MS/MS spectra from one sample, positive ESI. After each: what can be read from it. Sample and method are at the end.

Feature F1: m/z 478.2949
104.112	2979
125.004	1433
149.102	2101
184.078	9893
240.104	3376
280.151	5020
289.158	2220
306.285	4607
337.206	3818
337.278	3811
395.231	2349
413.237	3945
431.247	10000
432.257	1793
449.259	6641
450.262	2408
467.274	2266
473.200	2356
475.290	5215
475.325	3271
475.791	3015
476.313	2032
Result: The ion is C23H45NO7P+. Likely class: Glycerophospholipids. Confidence 0.95. Eluted at 384 s.
Assigned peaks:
432.257: C21H39NO6P+ (C2H6O lost)
337.278: C21H37O3+ (C2H8NO4P lost)
289.158: C14H26O4P+ (C9H19NO3 lost)
240.104: C15H14NO2+
184.078: C12H10NO+

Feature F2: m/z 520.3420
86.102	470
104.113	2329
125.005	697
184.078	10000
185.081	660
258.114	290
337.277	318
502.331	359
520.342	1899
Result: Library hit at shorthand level: LPC 18:2 | C26H50NO7P | [M+H]+. Compound class: lysophosphatidylcholine. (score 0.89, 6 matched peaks). Eluted at 385 s.
Assigned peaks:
520.342: C26H51NO7P+ precursor
502.331: C26H49NO6P+ (H2O lost)
184.078: C12H10NO+

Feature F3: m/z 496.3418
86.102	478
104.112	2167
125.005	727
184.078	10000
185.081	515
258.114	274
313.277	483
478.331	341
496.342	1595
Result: The ion is C24H51NO7P+. Likely class: Glycerophospholipids. Confidence 0.99. Eluted at 398 s.
Assigned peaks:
496.342: C24H51NO7P+ precursor
313.277: C19H37O3+ (C5H14NO4P lost)
184.078: C12H10NO+

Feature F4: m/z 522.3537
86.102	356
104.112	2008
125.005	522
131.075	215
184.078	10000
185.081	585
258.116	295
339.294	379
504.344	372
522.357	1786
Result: [M+H]+ of LPC 18:1, C26H52NO7P; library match, given at the level the spectrum supports. Belongs to lysophosphatidylcholine. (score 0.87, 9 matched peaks). Eluted at 408 s.
Assigned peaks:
522.357: C26H53NO7P+ precursor
184.078: C12H10NO+

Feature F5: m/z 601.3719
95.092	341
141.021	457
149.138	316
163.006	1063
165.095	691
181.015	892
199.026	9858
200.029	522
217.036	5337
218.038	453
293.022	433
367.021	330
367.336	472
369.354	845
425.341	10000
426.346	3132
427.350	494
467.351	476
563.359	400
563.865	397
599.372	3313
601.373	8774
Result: The ion is C33H54NaO8+. Another ion of the same compound would help confirm this. Confidence 0.97. Eluted at 412 s.
Assigned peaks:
601.373: C33H54NaO8+ precursor
425.341: C27H46NaO2+ (C6H8O6 lost)
217.036: C8H9O7+
199.026: C8H7O6+
181.015: C8H5O5+

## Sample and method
Organism or sample type: Mus musculus
Mass spectrometer: impact
Preparation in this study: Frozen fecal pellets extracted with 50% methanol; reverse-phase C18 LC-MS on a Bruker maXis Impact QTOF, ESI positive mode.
Treatment: uninfected control
Extract: 50% methanol
Material: feces
Time: day 21 post-infection
Method: LC-MS C18 positive ESI, maXis Impact
Infection phase: post
Latitude and longitude as deposited: 32.84 N, 117.26 W
Health: healthy
